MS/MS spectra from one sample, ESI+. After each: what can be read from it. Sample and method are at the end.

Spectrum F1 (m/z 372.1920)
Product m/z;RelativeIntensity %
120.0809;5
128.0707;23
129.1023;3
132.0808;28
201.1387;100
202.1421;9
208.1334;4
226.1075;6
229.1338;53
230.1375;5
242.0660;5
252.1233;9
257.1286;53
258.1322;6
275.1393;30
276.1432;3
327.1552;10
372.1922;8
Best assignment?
Likely formula C20H25N3O4 ([M+H]+, ion C20H26N3O4+). Class: Carboxylic acids and derivatives. Confidence 0.96. Eluted at 2.8 min.
Assigned peaks: 128.0707 C6H10NO2+; 132.0808 C9H10N+; 201.1387 C13H17N2+ loss of C7H9NO4; 208.1334 C12H18NO2+ loss of C8H8N2O2; 226.1075 C11H16NO4+ loss of C9H10N2; 229.1338 C14H17N2O+ loss of C6H9NO3; 252.1233 C13H18NO4+ loss of C7H8N2; 257.1286 C15H17N2O2+ loss of C5H9NO2; 275.1393 C15H19N2O3+ loss of C5H7NO; 372.1922 precursor

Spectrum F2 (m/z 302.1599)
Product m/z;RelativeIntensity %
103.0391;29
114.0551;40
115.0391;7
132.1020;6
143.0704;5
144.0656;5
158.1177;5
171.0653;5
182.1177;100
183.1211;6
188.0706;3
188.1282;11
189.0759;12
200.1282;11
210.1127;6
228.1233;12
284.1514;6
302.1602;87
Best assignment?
Ion formula C14H24NO6+; adduct and structure open. Confidence 0.99. Eluted at 2.9 min.
Assigned peaks: 103.0391 C4H7O3+ loss of C10H17NO3; 114.0551 C5H8NO2+ loss of C9H16O4; 115.0391 C5H7O3+ loss of C9H17NO3; 132.1020 C6H14NO2+ loss of C8H10O4; 143.0704 C7H11O3+ loss of C7H13NO3; 144.0656 C6H10NO3+ loss of C8H14O3; 158.1177 C8H16NO2+ loss of C6H8O4; 171.0653 C8H11O4+ loss of C6H13NO2; 182.1177 C10H16NO2+ loss of C4H8O4; 188.1282 C9H18NO3+ loss of C5H6O3; 189.0759 C8H13O5+ loss of C6H11NO; 200.1282 C10H18NO3+ loss of C4H6O3; 210.1127 C11H16NO3+ loss of C3H8O3; 228.1233 C11H18NO4+ loss of C3H6O2; 302.1602 precursor

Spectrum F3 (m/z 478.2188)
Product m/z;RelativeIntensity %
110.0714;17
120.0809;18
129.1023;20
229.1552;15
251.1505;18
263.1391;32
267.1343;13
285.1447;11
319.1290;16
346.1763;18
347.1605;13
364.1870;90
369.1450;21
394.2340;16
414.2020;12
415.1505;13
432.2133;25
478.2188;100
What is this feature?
Likely formula C23H31N3O8 ([M+H]+, ion C23H32N3O8+). Confidence 0.82. Eluted at 2.7 min.
Assigned peaks: 110.0714 C5H8N3+; 229.1552 C11H21N2O3+; 263.1391 C14H19N2O3+; 267.1343 C13H19N2O4+; 285.1447 C13H21N2O5+ loss of C10H11NO3; 319.1290 C16H19N2O5+ loss of C7H13NO3; 346.1763 C18H24N3O4+ loss of C5H8O4; 347.1605 C18H23N2O5+ loss of C5H9NO3; 364.1870 C18H26N3O5+ loss of C5H6O3; 369.1450 C20H21N2O5+ loss of C3H11NO3; 394.2340 C20H32N3O5+ loss of C3O3; 414.2020 C22H28N3O5+ loss of CH2O2 + H2O; 415.1505 C21H23N2O7+ loss of C2H9NO; 432.2133 C22H30N3O6+ loss of CH2O2; 478.2188 precursor

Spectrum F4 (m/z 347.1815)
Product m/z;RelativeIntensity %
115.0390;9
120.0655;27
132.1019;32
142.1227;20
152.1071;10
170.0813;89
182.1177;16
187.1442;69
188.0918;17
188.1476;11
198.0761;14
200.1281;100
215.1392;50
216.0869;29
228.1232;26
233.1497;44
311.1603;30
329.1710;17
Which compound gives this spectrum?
Likely formula C15H26N2O7 ([M+H]+, ion C15H27N2O7+). Class: Carboxylic acids and derivatives. Confidence 0.98. Eluted at 2.6 min.
Assigned peaks: 115.0390 C5H7O3+; 132.1019 C6H14NO2+; 142.1227 C8H16NO+; 152.1071 C9H14NO+ loss of C6H13NO6; 170.0813 C8H12NO3+ loss of C7H15NO4; 182.1177 C10H16NO2+ loss of C5H11NO5; 187.1442 C9H19N2O2+ loss of C6H8O5; 188.0918 C8H14NO4+ loss of C7H13NO3; 198.0761 C9H12NO4+ loss of C6H15NO3; 200.1281 C10H18NO3+ loss of C5H9NO4; 215.1392 C10H19N2O3+ loss of C5H8O4; 216.0869 C9H14NO5+ loss of C6H13NO2; 228.1232 C11H18NO4+ loss of C4H9NO3; 233.1497 C10H21N2O4+ loss of C5H6O3; 311.1603 C15H23N2O5+ loss of 2 H2O; 329.1710 C15H25N2O6+ loss of H2O

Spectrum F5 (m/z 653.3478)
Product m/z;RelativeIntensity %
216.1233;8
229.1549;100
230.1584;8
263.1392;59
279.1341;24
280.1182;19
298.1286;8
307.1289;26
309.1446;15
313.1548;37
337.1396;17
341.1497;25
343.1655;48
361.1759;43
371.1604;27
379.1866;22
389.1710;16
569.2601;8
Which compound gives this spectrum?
No annotation. Eluted at 2.6 min.

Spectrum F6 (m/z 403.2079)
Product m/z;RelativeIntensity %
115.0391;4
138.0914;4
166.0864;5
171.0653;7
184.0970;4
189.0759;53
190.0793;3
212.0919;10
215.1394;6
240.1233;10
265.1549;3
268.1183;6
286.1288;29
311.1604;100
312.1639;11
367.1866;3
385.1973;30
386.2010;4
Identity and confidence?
Likely formula C18H30N2O8 ([M+H]+, ion C18H31N2O8+). Class: Carboxylic acids and derivatives. Confidence 0.98. Eluted at 2.6 min.
Assigned peaks: 115.0391 C5H7O3+; 166.0864 C9H12NO2+; 171.0653 C8H11O4+; 184.0970 C9H14NO3+; 189.0759 C8H13O5+; 212.0919 C10H14NO4+ loss of C8H17NO4; 215.1394 C10H19N2O3+ loss of C8H12O5; 240.1233 C12H18NO4+ loss of C6H13NO4; 268.1183 C13H18NO5+ loss of C5H13NO3; 286.1288 C13H20NO6+ loss of C5H11NO2; 311.1604 C15H23N2O5+ loss of C3H8O3; 385.1973 C18H29N2O7+ loss of H2O

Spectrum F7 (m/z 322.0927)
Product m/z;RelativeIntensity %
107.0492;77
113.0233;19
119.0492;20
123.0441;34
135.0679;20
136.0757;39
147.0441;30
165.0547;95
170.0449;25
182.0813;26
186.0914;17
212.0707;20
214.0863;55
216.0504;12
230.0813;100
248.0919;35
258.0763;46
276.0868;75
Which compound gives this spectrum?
Ion formula C15H16NO7+; adduct and structure open. Class: Carboxylic acids and derivatives. Confidence 1.00. Eluted at 3.0 min.
Assigned peaks: 107.0492 C7H7O+; 113.0233 C5H5O3+; 119.0492 C8H7O+; 123.0441 C7H7O2+ loss of C8H9NO5; 135.0679 C8H9NO+•; 136.0757 C8H10NO+ loss of C7H6O6; 147.0441 C9H7O2+ loss of C6H9NO5; 165.0547 C9H9O3+ loss of C6H7NO4; 170.0449 C7H8NO4+ loss of C8H8O3; 182.0813 C9H12NO3+ loss of C6H4O4; 186.0914 C12H12NO+ loss of C3H4O6; 212.0707 C13H10NO2+ loss of C2H6O5; 214.0863 C13H12NO2+ loss of C2H4O5; 216.0504 C8H10NO6+ loss of C7H6O; 230.0813 C13H12NO3+ loss of C2H4O4; 248.0919 C13H14NO4+ loss of C2H2O3; 258.0763 C14H12NO4+ loss of CH2O2 + H2O; 276.0868 C14H14NO5+ loss of CH2O2

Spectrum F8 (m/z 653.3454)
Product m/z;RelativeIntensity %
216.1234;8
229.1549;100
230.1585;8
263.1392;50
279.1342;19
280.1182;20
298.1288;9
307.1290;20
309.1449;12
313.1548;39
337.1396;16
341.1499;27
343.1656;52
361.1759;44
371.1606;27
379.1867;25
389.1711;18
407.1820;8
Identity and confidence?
No annotation. Eluted at 2.6 min.

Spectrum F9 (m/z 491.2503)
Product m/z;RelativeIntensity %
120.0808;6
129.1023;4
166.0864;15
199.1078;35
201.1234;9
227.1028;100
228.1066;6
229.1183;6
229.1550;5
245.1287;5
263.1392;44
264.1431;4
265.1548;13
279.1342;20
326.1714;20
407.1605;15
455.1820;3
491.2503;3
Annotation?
Likely formula C24H34N4O7 ([M+H]+, ion C24H35N4O7+). Confidence 0.97. Eluted at 2.6 min.
Possible structures for C24H34N4O7 [M+H]+ (probability): CC(C)C(NC(=O)C(CCC(=O)O)NC(=O)C1CCCN1)C(=O)NC(Cc1ccccc1)C(=O)O (in silico): 0.13; not listed: 0.87
Assigned peaks: 166.0864 C9H12NO2+; 199.1078 C9H15N2O3+; 201.1234 C9H17N2O3+; 227.1028 C10H15N2O4+; 229.1183 C10H17N2O4+; 229.1550 C11H21N2O3+; 245.1287 C14H17N2O2+; 263.1392 C14H19N2O3+; 265.1548 C14H21N2O3+; 279.1342 C14H19N2O4+; 326.1714 C15H24N3O5+ loss of C9H11NO2; 491.2503 precursor

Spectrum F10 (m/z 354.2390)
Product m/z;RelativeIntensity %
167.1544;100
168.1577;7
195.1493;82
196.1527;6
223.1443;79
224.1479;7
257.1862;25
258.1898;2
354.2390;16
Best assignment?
Likely formula C18H31N3O4 ([M+H]+, ion C18H32N3O4+). Class: Carboxylic acids and derivatives. Confidence 0.92. Eluted at 2.7 min.
Assigned peaks: 167.1544 C10H19N2+ loss of C8H13NO4; 195.1493 C11H19N2O+ loss of C7H13NO3; 223.1443 C12H19N2O2+ loss of C6H13NO2; 257.1862 C13H25N2O3+ loss of C5H7NO; 354.2390 precursor

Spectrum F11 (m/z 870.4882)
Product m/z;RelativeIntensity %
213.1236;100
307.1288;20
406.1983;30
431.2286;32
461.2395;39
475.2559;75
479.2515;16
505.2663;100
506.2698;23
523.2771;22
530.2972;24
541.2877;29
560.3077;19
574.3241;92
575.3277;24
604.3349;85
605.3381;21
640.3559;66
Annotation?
Unassigned. Eluted at 2.6 min.

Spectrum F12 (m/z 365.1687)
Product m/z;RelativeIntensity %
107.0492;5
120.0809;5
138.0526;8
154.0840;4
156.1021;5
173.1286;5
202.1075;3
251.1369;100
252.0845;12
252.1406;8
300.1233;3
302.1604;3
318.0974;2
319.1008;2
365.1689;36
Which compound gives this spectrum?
Likely formula C16H26N2O6 ([M+Na]+, ion C16H26N2NaO6+). Confidence 0.97. Eluted at 3.0 min.
Assigned peaks: 107.0492 C7H7O+; 138.0526 C5H9NNaO2+; 154.0840 C6H13NNaO2+; 156.1021 C8H14NO2+; 173.1286 C8H17N2O2+ loss of C8H9NaO4; 251.1369 C11H20N2NaO3+ loss of C5H6O3; 252.0845 C10H15NNaO5+ loss of C6H11NO; 365.1689 precursor

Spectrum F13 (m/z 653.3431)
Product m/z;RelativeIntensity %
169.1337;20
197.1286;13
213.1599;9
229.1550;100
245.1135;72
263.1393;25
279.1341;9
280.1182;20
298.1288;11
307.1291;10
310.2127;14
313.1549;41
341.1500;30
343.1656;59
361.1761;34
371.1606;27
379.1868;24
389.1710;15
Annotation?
Unknown. Eluted at 2.7 min.

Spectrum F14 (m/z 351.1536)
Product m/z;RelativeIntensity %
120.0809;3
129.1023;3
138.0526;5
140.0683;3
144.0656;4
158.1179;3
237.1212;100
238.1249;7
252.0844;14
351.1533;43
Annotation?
Likely formula C15H24N2O6 ([M+Na]+, ion C15H24N2NaO6+). Class: Carboxylic acids and derivatives. Confidence 0.99. Eluted at 2.6 min.
Assigned peaks: 138.0526 C5H9NNaO2+; 237.1212 C10H18N2NaO3+ loss of C5H6O3; 252.0844 C10H15NNaO5+ loss of C5H9NO; 351.1533 precursor

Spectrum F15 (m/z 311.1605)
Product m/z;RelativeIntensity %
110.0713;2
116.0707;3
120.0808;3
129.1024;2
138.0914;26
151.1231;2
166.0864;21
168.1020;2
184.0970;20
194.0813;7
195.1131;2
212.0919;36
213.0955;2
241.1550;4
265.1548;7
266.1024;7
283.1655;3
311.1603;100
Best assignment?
Ion formula C15H23N2O5+; adduct and structure open. Confidence 0.99. Eluted at 2.6 min.
Assigned peaks: 116.0707 C5H10NO2+ loss of C10H13NO3; 138.0914 C8H12NO+ loss of C7H11NO4; 151.1231 C9H15N2+ loss of C6H8O5; 166.0864 C9H12NO2+ loss of C6H11NO3; 168.1020 C9H14NO2+ loss of C6H9NO3; 184.0970 C9H14NO3+ loss of C6H9NO2; 194.0813 C10H12NO3+ loss of C5H11NO2; 195.1131 C10H15N2O2+ loss of C5H8O3; 212.0919 C10H14NO4+ loss of C5H9NO; 241.1550 C12H21N2O3+ loss of C3H2O2; 265.1548 C14H21N2O3+ loss of CH2O2; 266.1024 C13H16NO5+ loss of C2H7N; 283.1655 C14H23N2O4+ loss of CO; 311.1603 precursor

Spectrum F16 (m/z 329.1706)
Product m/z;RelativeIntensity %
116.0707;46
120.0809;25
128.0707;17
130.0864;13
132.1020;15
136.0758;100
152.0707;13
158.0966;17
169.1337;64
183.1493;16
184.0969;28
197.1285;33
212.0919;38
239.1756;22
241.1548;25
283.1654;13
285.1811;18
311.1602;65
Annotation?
Likely formula C15H24N2O6 ([M+H]+, ion C15H25N2O6+). Class: Carboxylic acids and derivatives. Confidence 0.97. Eluted at 2.8 min.
Assigned peaks: 116.0707 C5H10NO2+; 128.0707 C6H10NO2+; 130.0864 C6H12NO2+ loss of C9H13NO4; 132.1020 C6H14NO2+ loss of C9H11NO4; 136.0758 C8H10NO+ loss of C7H15NO5; 152.0707 C8H10NO2+ loss of C7H15NO4; 158.0966 C11H12N+ loss of C4H13NO6; 169.1337 C9H17N2O+ loss of C6H8O5; 183.1493 C10H19N2O+ loss of C5H6O5; 184.0969 C9H14NO3+ loss of C6H11NO3; 197.1285 C10H17N2O2+ loss of C5H8O4; 212.0919 C10H14NO4+ loss of C5H11NO2; 239.1756 C13H23N2O2+ loss of C2H2O4; 241.1548 C12H21N2O3+ loss of C3H4O3; 283.1654 C14H23N2O4+ loss of CH2O2; 285.1811 C14H25N2O4+ loss of CO2; 311.1602 C15H23N2O5+ loss of H2O

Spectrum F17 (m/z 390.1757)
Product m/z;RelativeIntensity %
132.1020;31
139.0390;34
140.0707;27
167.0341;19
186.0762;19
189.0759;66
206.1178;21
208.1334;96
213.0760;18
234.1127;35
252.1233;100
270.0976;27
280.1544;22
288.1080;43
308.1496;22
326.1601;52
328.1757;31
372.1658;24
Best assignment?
Ion formula C17H28NO9+; adduct and structure open. Class: Carboxylic acids and derivatives. Confidence 0.99. Eluted at 2.7 min.
Assigned peaks: 132.1020 C6H14NO2+; 139.0390 C7H7O3+; 140.0707 C7H10NO2+; 167.0341 C8H7O4+; 186.0762 C8H12NO4+; 189.0759 C8H13O5+; 206.1178 C12H16NO2+ loss of C5H12O7; 208.1334 C12H18NO2+ loss of C5H10O7; 213.0760 C10H13O5+ loss of C7H15NO4; 252.1233 C13H18NO4+ loss of C4H10O5; 270.0976 C12H16NO6+ loss of C5H12O3; 280.1544 C15H22NO4+ loss of C2H6O5; 288.1080 C12H18NO7+ loss of C5H10O2; 308.1496 C16H22NO5+ loss of CH6O4; 326.1601 C16H24NO6+ loss of CH2O2 + H2O; 328.1757 C16H26NO6+ loss of CH2O3; 372.1658 C17H26NO8+ loss of H2O

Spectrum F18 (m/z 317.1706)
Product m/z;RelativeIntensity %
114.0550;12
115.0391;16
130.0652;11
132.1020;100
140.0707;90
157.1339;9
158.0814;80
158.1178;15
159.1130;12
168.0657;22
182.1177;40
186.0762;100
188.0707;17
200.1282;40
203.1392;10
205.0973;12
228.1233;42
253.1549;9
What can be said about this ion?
Likely formula C14H24N2O6 ([M+H]+, ion C14H25N2O6+). Class: Carboxylic acids and derivatives. Confidence 1.00. Eluted at 2.8 min.
Assigned peaks: 114.0550 C5H8NO2+; 115.0391 C5H7O3+; 130.0652 C9H8N+ loss of C5H17NO6; 132.1020 C6H14NO2+ loss of C8H11NO4; 140.0707 C7H10NO2+ loss of C7H15NO4; 157.1339 C8H17N2O+ loss of C6H8O5; 158.0814 C7H12NO3+ loss of C7H13NO3; 158.1178 C8H16NO2+ loss of C6H9NO4; 159.1130 C7H15N2O2+ loss of C7H10O4; 168.0657 C8H10NO3+ loss of C6H15NO3; 182.1177 C10H16NO2+ loss of C4H9NO4; 186.0762 C8H12NO4+ loss of C6H13NO2; 188.0707 C11H10NO2+ loss of C3H15NO4; 200.1282 C10H18NO3+ loss of C4H7NO3; 203.1392 C9H19N2O3+ loss of C5H6O3; 205.0973 C11H13N2O2+ loss of C3H12O4; 228.1233 C11H18NO4+ loss of C3H7NO2; 253.1549 C13H21N2O3+ loss of CH2O2 + H2O

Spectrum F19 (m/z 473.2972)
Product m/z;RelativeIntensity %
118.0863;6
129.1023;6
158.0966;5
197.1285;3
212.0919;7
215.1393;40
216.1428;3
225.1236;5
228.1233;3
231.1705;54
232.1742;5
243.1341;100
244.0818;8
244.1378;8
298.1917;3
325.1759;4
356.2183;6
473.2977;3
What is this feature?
Likely formula C22H40N4O7 ([M+H]+, ion C22H41N4O7+). Confidence 0.98. Eluted at 2.9 min.
Assigned peaks: 118.0863 C5H12NO2+; 158.0966 C11H12N+; 212.0919 C10H14NO4+; 215.1393 C10H19N2O3+; 225.1236 C11H17N2O3+; 231.1705 C11H23N2O3+; 243.1341 C11H19N2O4+; 244.0818 C10H14NO6+; 356.2183 C17H30N3O5+ loss of C5H11NO2; 473.2977 precursor

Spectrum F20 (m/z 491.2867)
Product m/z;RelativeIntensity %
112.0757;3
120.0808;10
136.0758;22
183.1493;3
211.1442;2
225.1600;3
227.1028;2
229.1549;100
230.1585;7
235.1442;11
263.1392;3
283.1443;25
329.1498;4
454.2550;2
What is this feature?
Likely formula C25H38N4O6 ([M+H]+, ion C25H39N4O6+). Class: Carboxylic acids and derivatives. Confidence 0.94. Eluted at 2.7 min.
Possible structures for C25H38N4O6 [M+H]+ (probability): tyrosyl-l-valyl-l-prolyl-l-leucine, CC(C)CC(NC(=O)C1CCCN1C(=O)C(NC(=O)C(N)Cc1ccc(O)cc1)C(C)C)C(=O)O: 0.46; CCC(C)C(NC(=O)C1CCCN1C(=O)C(NC(=O)C(N)Cc1ccc(O)cc1)C(C)C)C(=O)O (in silico): 0.09; not listed: 0.45
Assigned peaks: 136.0758 C8H10NO+; 229.1549 C11H21N2O3+; 235.1442 C13H19N2O2+; 283.1443 C17H19N2O2+

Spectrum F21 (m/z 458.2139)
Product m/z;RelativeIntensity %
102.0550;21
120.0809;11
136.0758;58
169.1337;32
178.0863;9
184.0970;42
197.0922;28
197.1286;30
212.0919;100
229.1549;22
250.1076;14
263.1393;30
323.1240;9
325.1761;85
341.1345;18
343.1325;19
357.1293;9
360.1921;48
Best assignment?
Likely formula C20H31N3O9 ([M+H]+, ion C20H32N3O9+). Confidence 0.94. Eluted at 2.8 min.
Assigned peaks: 102.0550 C4H8NO2+; 136.0758 C8H10NO+; 169.1337 C9H17N2O+; 178.0863 C10H12NO2+; 184.0970 C9H14NO3+; 197.0922 C9H13N2O3+; 197.1286 C10H17N2O2+; 212.0919 C10H14NO4+; 229.1549 C11H21N2O3+; 250.1076 C13H16NO4+; 263.1393 C14H19N2O3+ loss of C6H13NO6; 323.1240 C15H19N2O6+ loss of C5H13NO3; 325.1761 C16H25N2O5+ loss of C4H7NO4; 341.1345 C15H21N2O7+ loss of C5H11NO2; 357.1293 C15H21N2O8+ loss of C5H11NO; 360.1921 C19H26N3O4+ loss of CH6O5

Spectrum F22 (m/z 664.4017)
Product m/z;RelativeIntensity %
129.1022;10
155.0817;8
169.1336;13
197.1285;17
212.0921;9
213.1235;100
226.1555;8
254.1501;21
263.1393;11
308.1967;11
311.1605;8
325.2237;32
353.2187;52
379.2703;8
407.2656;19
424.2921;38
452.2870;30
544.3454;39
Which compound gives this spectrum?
Likely formula C32H53N7O8 ([M+H]+, ion C32H54N7O8+). Class: Polypeptides. Confidence 0.96. Eluted at 2.6 min.
Assigned peaks: 155.0817 C7H11N2O2+; 169.1336 C9H17N2O+; 197.1285 C10H17N2O2+; 212.0921 C10H14NO4+; 213.1235 C10H17N2O3+; 226.1555 C11H20N3O2+; 254.1501 C12H20N3O3+; 263.1393 C14H19N2O3+; 308.1967 C16H26N3O3+; 311.1605 C15H23N2O5+; 452.2870 C22H38N5O5+; 544.3454 C24H46N7O7+ loss of C8H8O

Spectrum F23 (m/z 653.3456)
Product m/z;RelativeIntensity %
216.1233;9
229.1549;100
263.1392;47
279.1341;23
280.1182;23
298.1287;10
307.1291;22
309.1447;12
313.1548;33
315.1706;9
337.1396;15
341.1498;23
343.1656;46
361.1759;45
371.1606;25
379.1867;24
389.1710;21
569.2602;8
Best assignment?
Unknown. Eluted at 2.6 min.

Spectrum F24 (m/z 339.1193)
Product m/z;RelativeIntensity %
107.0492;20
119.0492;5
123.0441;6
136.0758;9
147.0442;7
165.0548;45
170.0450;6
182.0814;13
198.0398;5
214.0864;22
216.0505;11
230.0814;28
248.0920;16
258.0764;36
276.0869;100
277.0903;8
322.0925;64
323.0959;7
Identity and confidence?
Likely formula C15H15NO7 ([M+NH4]+, ion C15H19N2O7+). Class: Carboxylic acids and derivatives. Confidence 0.99. Eluted at 3.0 min.
Assigned peaks: 107.0492 C7H7O+; 119.0492 C8H7O+; 123.0441 C7H7O2+; 136.0758 C8H10NO+; 147.0442 C9H7O2+ loss of C6H12N2O5; 165.0548 C9H9O3+ loss of C6H10N2O4; 170.0450 C7H8NO4+ loss of C8H11NO3; 182.0814 C9H12NO3+ loss of C6H7NO4; 198.0398 C8H8NO5+ loss of C7H11NO2; 214.0864 C13H12NO2+ loss of C2H7NO5; 216.0505 C8H10NO6+ loss of C7H9NO; 230.0814 C13H12NO3+ loss of C2H7NO4; 248.0920 C13H14NO4+ loss of C2H5NO3; 258.0764 C14H12NO4+ loss of CH7NO3; 276.0869 C14H14NO5+ loss of CH5NO2; 322.0925 C15H16NO7+ loss of NH3

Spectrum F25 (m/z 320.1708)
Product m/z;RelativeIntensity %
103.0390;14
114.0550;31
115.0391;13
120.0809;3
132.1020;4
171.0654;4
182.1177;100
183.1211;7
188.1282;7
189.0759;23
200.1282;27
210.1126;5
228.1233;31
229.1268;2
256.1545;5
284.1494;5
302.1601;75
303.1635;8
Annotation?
Likely formula C14H25NO7 ([M+H]+, ion C14H26NO7+). Class: Carboxylic acids and derivatives. Confidence 1.00. Eluted at 2.9 min.
Assigned peaks: 103.0390 C4H7O3+; 114.0550 C5H8NO2+; 115.0391 C5H7O3+; 182.1177 C10H16NO2+ loss of C4H10O5; 188.1282 C9H18NO3+ loss of C5H8O4; 189.0759 C8H13O5+ loss of C6H13NO2; 200.1282 C10H18NO3+ loss of C4H8O4; 210.1126 C11H16NO3+ loss of C3H10O4; 228.1233 C11H18NO4+ loss of C3H8O3; 256.1545 C13H22NO4+ loss of CH2O2 + H2O; 284.1494 C14H22NO5+ loss of 2 H2O; 302.1601 C14H24NO6+ loss of H2O

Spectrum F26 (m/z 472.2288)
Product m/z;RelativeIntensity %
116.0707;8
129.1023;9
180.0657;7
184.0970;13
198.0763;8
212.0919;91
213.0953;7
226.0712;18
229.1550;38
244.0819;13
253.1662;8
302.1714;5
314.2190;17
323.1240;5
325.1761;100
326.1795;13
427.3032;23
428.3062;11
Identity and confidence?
Likely formula C21H33N3O9 ([M+H]+, ion C21H34N3O9+). Confidence 0.95. Eluted at 2.9 min.
Assigned peaks: 116.0707 C5H10NO2+; 180.0657 C9H10NO3+; 184.0970 C9H14NO3+; 198.0763 C9H12NO4+; 212.0919 C10H14NO4+; 226.0712 C10H12NO5+; 229.1550 C11H21N2O3+; 244.0819 C10H14NO6+; 302.1714 C13H24N3O5+ loss of C8H10O4; 323.1240 C15H19N2O6+ loss of C6H15NO3; 325.1761 C16H25N2O5+ loss of C5H9NO4

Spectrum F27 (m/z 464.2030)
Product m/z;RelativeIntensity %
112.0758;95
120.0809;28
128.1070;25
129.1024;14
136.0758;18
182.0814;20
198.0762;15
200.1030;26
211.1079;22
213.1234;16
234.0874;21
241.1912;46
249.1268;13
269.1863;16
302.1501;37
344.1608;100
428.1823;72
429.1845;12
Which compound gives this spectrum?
Likely formula C22H29N3O8 ([M+H]+, ion C22H30N3O8+). Confidence 0.95. Eluted at 2.8 min.
Assigned peaks: 112.0758 C6H10NO+; 128.1070 C7H14NO+; 136.0758 C8H10NO+; 182.0814 C9H12NO3+; 198.0762 C9H12NO4+; 200.1030 C8H14N3O3+; 211.1079 C10H15N2O3+; 213.1234 C10H17N2O3+; 234.0874 C11H12N3O3+; 241.1912 C13H25N2O2+; 249.1268 C18H17O+; 269.1863 C14H25N2O3+ loss of C8H5NO5; 302.1501 C16H20N3O3+ loss of C6H10O5; 344.1608 C18H22N3O4+ loss of C4H8O4; 428.1823 C22H26N3O6+ loss of 2 H2O

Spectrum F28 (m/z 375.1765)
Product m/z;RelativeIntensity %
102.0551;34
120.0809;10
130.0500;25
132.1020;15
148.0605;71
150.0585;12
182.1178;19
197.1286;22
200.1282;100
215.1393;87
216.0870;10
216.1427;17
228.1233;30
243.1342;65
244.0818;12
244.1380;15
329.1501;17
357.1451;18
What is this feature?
Likely formula C16H26N2O8 ([M+H]+, ion C16H27N2O8+). Class: Carboxylic acids and derivatives. Confidence 1.00. Eluted at 2.7 min.
Assigned peaks: 102.0551 C4H8NO2+; 130.0500 C5H8NO3+; 132.1020 C6H14NO2+; 148.0605 C5H10NO4+; 182.1178 C10H16NO2+ loss of C6H11NO6; 197.1286 C10H17N2O2+ loss of C6H10O6; 200.1282 C10H18NO3+ loss of C6H9NO5; 215.1393 C10H19N2O3+ loss of C6H8O5; 216.0870 C9H14NO5+ loss of C7H13NO3; 228.1233 C11H18NO4+ loss of C5H9NO4; 243.1342 C11H19N2O4+ loss of C5H8O4; 244.0818 C10H14NO6+ loss of C6H13NO2

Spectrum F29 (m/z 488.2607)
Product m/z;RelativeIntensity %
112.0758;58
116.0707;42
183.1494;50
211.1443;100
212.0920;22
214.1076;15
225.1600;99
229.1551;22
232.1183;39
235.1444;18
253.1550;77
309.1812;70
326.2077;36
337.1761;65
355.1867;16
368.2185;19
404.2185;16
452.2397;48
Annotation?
Likely formula C22H37N3O9 ([M+H]+, ion C22H38N3O9+). Class: Carboxylic acids and derivatives. Confidence 0.95. Eluted at 2.9 min.
Assigned peaks: 112.0758 C6H10NO+; 116.0707 C5H10NO2+; 183.1494 C10H19N2O+; 211.1443 C11H19N2O2+; 212.0920 C10H14NO4+; 214.1076 C10H16NO4+; 225.1600 C12H21N2O2+; 229.1551 C11H21N2O3+; 232.1183 C10H18NO5+; 235.1444 C13H19N2O2+; 253.1550 C13H21N2O3+; 309.1812 C16H25N2O4+ loss of C6H13NO5; 326.2077 C16H28N3O4+ loss of C6H10O5; 337.1761 C17H25N2O5+ loss of C5H13NO4; 355.1867 C17H27N2O6+ loss of C5H11NO3; 368.2185 C18H30N3O5+ loss of C4H8O4; 404.2185 C21H30N3O5+ loss of CH8O4; 452.2397 C22H34N3O7+ loss of 2 H2O

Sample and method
Organism or sample type: Niastella sp. CF465
Instrument: Q Exactive
Sample metadata: material: culture supernatant; extract: methanol-water (1:1); method: C18 reverse phase, positive mode, Q Exactive; strain: Niastella sp. CF465; medium: R2A
Title: Populus trees 153 microbial isolates
Keywords: Populus tree, Plant-microbiome
Repository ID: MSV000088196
